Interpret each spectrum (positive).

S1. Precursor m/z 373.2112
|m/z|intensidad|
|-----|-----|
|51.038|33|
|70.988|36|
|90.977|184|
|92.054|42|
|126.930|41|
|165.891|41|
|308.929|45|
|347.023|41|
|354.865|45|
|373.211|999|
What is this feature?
No annotation. RT 6.5 min.

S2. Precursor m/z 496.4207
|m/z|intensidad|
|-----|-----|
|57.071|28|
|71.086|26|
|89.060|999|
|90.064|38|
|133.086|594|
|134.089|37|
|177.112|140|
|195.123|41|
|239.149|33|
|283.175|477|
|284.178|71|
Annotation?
Likely formula C26H54O7 ([M+NH4]+, ion C26H58NO7+). (p = 0.91). RT 6.6 min.
Structure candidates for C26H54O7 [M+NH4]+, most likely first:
3,6,9,12,15,18-Hexaoxadotriacontan-1-ol, CCCCCCCCCCCCCCOCCOCCOCCOCCOCCOCCO: 0.30
CCCCCCCCCCCCC(C)OCCOCCOCCOCCOCCOCCO (in silico): 0.07
none of these: 0.63
Fragment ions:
195.123 = C8H19O5+
283.175 = C12H27O7+

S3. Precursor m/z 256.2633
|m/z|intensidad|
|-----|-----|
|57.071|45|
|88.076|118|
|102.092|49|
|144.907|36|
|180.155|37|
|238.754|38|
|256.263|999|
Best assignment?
Likely formula C16H33NO ([M+H]+, ion C16H34NO+). (p = 0.94). RT 6.6 min.
Structure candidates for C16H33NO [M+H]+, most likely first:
Palmitamide, CCCCCCCCCCCCCCCC(N)=O: 0.42
4-Dodecylmorpholine, CCCCCCCCCCCCN1CCOCC1: 0.04
none of these: 0.54
Fragment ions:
57.071 = C4H9+
88.076 = C4H10NO+
102.092 = C5H12NO+
256.263 = C16H34NO+ precursor

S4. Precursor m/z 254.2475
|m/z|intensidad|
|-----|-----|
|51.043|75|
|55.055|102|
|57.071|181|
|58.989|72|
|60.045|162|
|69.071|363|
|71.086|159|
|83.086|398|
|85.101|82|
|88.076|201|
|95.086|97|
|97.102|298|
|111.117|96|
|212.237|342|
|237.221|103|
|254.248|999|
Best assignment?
Composition C16H32NO+; not identified further. (p = 1.00). RT 6.6 min.
Structure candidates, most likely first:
N-[(Z)-tetradec-9-enyl]acetamide, CCCCC=CCCCCCCCCNC(C)=O as [M+H]+: 0.12
N-(3-hydroxytetradecan-2-yl)acetamide, CCCCCCCCCCCC(O)C(C)NC(C)=O as [M+H-H2O]+: 0.07
none of these: 0.81
Fragment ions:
55.055 = C4H7+
57.071 = C4H9+
60.045 = C2H6NO+
69.071 = C5H9+
71.086 = C5H11+
83.086 = C6H11+
85.101 = C6H13+
88.076 = C4H10NO+
95.086 = C7H11+
97.102 = C7H13+
111.117 = C8H15+
212.237 = C14H30N+ (C2H2O lost)
237.221 = C16H29O+ (NH3 lost)
254.248 = C16H32NO+ precursor

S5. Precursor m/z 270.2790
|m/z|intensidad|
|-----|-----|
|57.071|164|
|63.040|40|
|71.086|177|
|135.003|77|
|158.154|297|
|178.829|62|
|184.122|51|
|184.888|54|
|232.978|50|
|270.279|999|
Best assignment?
Likely formula C17H35NO ([M+H]+, ion C17H36NO+). (p = 0.95). RT 6.6 min.
Structure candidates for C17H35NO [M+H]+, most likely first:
N-octylnonanamide, CCCCCCCCNC(=O)CCCCCCCC: 0.14
N,N-bis(2-ethylhexyl)formamide, CCCCC(CC)CN(C=O)CC(CC)CCCC: 0.12
N,N-dioctylformamide, CCCCCCCCN(C=O)CCCCCCCC: 0.04
7-methyl-N-octyloctanamide, CCCCCCCCNC(=O)CCCCCC(C)C: 0.04
none of these: 0.66
Fragment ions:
57.071 = C4H9+
71.086 = C5H11+
158.154 = C9H20NO+
270.279 = C17H36NO+ precursor

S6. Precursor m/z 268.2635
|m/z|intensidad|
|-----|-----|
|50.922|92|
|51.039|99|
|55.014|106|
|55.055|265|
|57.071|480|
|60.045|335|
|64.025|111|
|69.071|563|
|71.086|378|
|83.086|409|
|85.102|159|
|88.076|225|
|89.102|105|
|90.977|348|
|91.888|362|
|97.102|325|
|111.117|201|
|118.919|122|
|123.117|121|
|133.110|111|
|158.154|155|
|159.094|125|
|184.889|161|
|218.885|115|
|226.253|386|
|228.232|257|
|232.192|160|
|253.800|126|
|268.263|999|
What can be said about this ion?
Composition C17H34NO+; not identified further. (p = 1.00). RT 6.7 min.
Fragment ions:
55.055 = C4H7+
57.071 = C4H9+
60.045 = C2H6NO+
69.071 = C5H9+
71.086 = C5H11+
83.086 = C6H11+
85.102 = C6H13+
88.076 = C4H10NO+
97.102 = C7H13+
111.117 = C8H15+
123.117 = C9H15+
158.154 = C9H20NO+
226.253 = C15H32N+ (C2H2O lost)
228.232 = C14H30NO+ (C3H4 lost)
268.263 = C17H34NO+ precursor

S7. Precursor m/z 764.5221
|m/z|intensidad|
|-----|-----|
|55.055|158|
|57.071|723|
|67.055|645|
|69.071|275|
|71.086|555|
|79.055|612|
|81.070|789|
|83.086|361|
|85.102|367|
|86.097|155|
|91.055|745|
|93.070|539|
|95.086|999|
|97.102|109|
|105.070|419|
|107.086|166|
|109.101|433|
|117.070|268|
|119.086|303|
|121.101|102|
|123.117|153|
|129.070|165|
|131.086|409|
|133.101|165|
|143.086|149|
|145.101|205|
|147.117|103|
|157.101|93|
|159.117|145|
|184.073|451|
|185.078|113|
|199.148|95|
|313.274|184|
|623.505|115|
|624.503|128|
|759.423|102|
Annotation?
Composition C43H75NO8P+; not identified further. (p = 1.00). RT 6.7 min.
Fragment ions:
55.055 = C4H7+
57.071 = C4H9+
67.055 = C5H7+
69.071 = C5H9+
71.086 = C5H11+
79.055 = C6H7+
81.070 = C6H9+
83.086 = C6H11+
85.102 = C6H13+
86.097 = C5H12N+
91.055 = C7H7+
93.070 = C7H9+
95.086 = C7H11+
97.102 = C7H13+
105.070 = C8H9+
107.086 = C8H11+
109.101 = C8H13+
117.070 = C9H9+
119.086 = C9H11+
121.101 = C9H13+
123.117 = C9H15+
129.070 = C10H9+
131.086 = C10H11+
133.101 = C10H13+
143.086 = C11H11+
145.101 = C11H13+
147.117 = C11H15+
157.101 = C12H13+
159.117 = C12H15+
184.073 = C5H15NO4P+
199.148 = C15H19+
313.274 = C19H37O3+
623.505 = C41H67O4+

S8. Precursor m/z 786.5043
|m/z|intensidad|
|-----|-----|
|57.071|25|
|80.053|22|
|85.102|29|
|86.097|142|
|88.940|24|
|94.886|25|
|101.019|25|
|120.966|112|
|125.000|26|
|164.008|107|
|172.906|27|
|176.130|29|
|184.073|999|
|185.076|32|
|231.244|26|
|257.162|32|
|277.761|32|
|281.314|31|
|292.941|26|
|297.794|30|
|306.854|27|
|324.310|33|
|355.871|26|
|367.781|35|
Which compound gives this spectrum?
Composition C43H74NNaO8P+; not identified further. Another ion of the same compound would help confirm this. (p = 0.98). RT 6.8 min.
Fragment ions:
86.097 = C5H12N+
164.008 = C2H8NNaO4P+

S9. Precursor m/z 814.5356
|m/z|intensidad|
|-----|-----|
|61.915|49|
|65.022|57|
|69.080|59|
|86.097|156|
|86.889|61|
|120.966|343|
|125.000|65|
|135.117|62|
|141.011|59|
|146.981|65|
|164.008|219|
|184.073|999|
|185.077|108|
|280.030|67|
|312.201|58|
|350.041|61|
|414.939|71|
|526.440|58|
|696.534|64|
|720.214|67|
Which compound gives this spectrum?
Composition C45H78NNaO8P+; not identified further. Another ion of the same compound would help confirm this. (p = 0.97). RT 6.9 min.
Fragment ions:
86.097 = C5H12N+
135.117 = C10H15+
146.981 = C2H5NaO4P+
164.008 = C2H8NNaO4P+
350.041 = C13H14NNaO7P+
696.534 = C40H75NO6P+

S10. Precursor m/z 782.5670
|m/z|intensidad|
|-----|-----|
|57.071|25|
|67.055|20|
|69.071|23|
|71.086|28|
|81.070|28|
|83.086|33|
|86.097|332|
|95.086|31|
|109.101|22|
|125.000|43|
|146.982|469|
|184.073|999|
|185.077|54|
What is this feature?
Composition C42H82NNaO8P+; not identified further. Class: Glycerophospholipids. (p = 0.95). RT 7.0 min.
Fragment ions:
86.097 = C5H12N+
146.982 = C2H5NaO4P+

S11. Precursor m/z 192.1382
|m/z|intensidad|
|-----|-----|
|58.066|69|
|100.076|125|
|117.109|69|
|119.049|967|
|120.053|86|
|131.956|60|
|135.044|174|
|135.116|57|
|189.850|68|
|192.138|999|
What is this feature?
Best structure, with high confidence: DEET, CCN(CC)C(=O)c1cccc(C)c1 (C12H17NO, [M+H]+). (p = 0.90). RT 7.0 min.
Structure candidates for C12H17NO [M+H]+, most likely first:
DEET, CCN(CC)C(=O)c1cccc(C)c1: 0.90
N,N-diethyl-4-methylbenzamide, CCN(CC)C(=O)c1ccc(C)cc1: 0.03
none of these: 0.07
Fragment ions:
58.066 = C3H8N+
100.076 = C5H10NO+ (piece *C(=O)N(CC)CC)
119.049 = C8H7O+ (piece *C(=O)c1cccc(C)c1)
135.116 = C10H15+ (C2H3NO lost)
192.138 = C12H18NO+ precursor

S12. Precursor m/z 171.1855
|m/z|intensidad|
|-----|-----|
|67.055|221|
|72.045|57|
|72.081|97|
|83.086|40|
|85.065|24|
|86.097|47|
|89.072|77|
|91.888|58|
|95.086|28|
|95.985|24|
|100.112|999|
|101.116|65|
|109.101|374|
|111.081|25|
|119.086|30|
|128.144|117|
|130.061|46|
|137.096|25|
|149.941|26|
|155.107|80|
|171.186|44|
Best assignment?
Likely formula C10H22N2 ([M+H]+, ion C10H23N2+). (p = 0.91). RT 7.1 min.
Fragment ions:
67.055 = C5H7+
72.081 = C4H10N+ (C6H13N lost)
83.086 = C6H11+ (C4H12N2 lost)
86.097 = C5H12N+ (C5H11N lost)
100.112 = C6H14N+ (C4H9N lost)
128.144 = C8H18N+ (C2H5N lost)
171.186 = C10H23N2+ precursor

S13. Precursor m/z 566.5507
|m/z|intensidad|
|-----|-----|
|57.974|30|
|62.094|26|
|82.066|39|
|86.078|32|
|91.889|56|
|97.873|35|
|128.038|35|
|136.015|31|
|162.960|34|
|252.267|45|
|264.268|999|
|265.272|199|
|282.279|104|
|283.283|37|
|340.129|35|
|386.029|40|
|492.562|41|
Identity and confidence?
Level 3: Cer 18:1;O2/18:0 | C36H71NO3 | [M+H]+. RT 7.5 min.
Fragment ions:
264.268 = C18H34N+
282.279 = C18H36NO+

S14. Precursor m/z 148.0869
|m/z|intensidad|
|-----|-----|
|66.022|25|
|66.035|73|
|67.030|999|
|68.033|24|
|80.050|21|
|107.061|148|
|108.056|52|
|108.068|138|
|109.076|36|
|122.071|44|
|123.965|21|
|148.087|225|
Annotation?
Composition C8H10N3+; not identified further. (p = 1.00). RT 7.5 min.
Structure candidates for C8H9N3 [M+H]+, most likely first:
5,7-dimethylimidazo[1,2-a]pyrimidine, Cc1cc(C)n2ccnc2n1: 0.19
none of these: 0.81
Fragment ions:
66.035 = C4H4N+ (C4H6N2 lost)
67.030 = C3H3N2+ (C5H7N lost)
107.061 = C6H7N2+ (C2H3N lost)
108.056 = C5H6N3+ (C3H4 lost)
108.068 = C6H8N2+•
122.071 = C6H8N3+ (C2H2 lost)
148.087 = C8H10N3+ precursor

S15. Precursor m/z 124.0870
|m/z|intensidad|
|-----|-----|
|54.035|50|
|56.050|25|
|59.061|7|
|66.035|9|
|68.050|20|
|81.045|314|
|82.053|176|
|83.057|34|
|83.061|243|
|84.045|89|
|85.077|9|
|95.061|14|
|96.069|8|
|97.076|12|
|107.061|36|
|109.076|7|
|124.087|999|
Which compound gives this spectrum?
Composition C6H10N3+; not identified further. (p = 1.00). RT 7.7 min.
Fragment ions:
54.035 = C3H4N+ (C3H6N2 lost)
56.050 = C3H6N+ (C3H4N2 lost)
68.050 = C4H6N+ (C2H4N2 lost)
81.045 = C4H5N2+ (C2H5N lost)
83.061 = C4H7N2+ (C2H3N lost)
95.061 = C5H7N2+ (CH3N lost)
107.061 = C6H7N2+ (NH3 lost)
124.087 = C6H10N3+ precursor

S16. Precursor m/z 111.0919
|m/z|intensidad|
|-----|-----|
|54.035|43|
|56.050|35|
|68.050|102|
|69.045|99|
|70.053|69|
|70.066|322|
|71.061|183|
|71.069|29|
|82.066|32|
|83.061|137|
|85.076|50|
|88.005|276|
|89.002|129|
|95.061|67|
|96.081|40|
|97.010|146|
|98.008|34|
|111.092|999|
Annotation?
Composition C6H11N2+; not identified further. (p = 1.00). RT 7.7 min.
Fragment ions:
54.035 = C3H4N+ (C3H7N lost)
56.050 = C3H6N+ (C3H5N lost)
68.050 = C4H6N+ (C2H5N lost)
69.045 = C3H5N2+ (C3H6 lost)
70.066 = C4H8N+ (C2H3N lost)
71.061 = C3H7N2+ (C3H4 lost)
82.066 = C5H8N+ (CH3N lost)
83.061 = C4H7N2+ (C2H4 lost)
85.076 = C4H9N2+ (C2H2 lost)
95.061 = C5H7N2+ (CH4 lost)
111.092 = C6H11N2+ precursor

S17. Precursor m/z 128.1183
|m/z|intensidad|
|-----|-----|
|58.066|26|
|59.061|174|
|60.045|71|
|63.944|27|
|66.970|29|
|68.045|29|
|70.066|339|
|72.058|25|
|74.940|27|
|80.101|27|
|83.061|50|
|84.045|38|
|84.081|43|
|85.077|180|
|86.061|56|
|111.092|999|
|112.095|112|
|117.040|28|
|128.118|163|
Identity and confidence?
Composition C6H14N3+; not identified further. (p = 1.00). RT 7.7 min.
Structure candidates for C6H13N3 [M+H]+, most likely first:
2-(2-methyl-4,5-dihydroimidazol-1-yl)ethanamine, CC1=NCCN1CCN: 0.10
none of these: 0.90
Fragment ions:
59.061 = C2H7N2+ (C4H7N lost)
70.066 = C4H8N+ (C2H6N2 lost)
83.061 = C4H7N2+ (C2H7N lost)
84.081 = C5H10N+ (CH4N2 lost)
85.077 = C4H9N2+ (C2H5N lost)
111.092 = C6H11N2+ (NH3 lost)
128.118 = C6H14N3+ precursor

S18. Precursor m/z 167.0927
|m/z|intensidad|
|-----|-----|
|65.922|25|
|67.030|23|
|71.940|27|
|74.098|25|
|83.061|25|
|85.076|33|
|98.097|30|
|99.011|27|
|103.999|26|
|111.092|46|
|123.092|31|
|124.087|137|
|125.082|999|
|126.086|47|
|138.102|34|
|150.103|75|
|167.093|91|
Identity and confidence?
Likely formula C7H10N4O ([M+H]+, ion C7H11N4O+). Class: Organonitrogen compounds. (p = 0.93). RT 7.8 min.
Structure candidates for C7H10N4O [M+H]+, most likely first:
CC(=O)Nc1nc(C)nc(C)n1 (in silico): 0.06
CC(=O)Nc1nnc(C)c(C)n1 (in silico): 0.05
N-[6-(methylamino)pyrimidin-4-yl]acetamide, CNc1cc(NC(C)=O)ncn1: 0.04
none of these: 0.85
Fragment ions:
111.092 = C6H11N2+ (CN2O lost)
124.087 = C6H10N3+ (HNCO lost)
125.082 = C5H9N4+ (C2H2O lost)
167.093 = C7H11N4O+ precursor

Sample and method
Organism or sample type: Homo sapiens
MS platform: Q Exactive
Study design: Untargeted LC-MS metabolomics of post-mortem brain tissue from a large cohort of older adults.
Material: brain tissue
Title: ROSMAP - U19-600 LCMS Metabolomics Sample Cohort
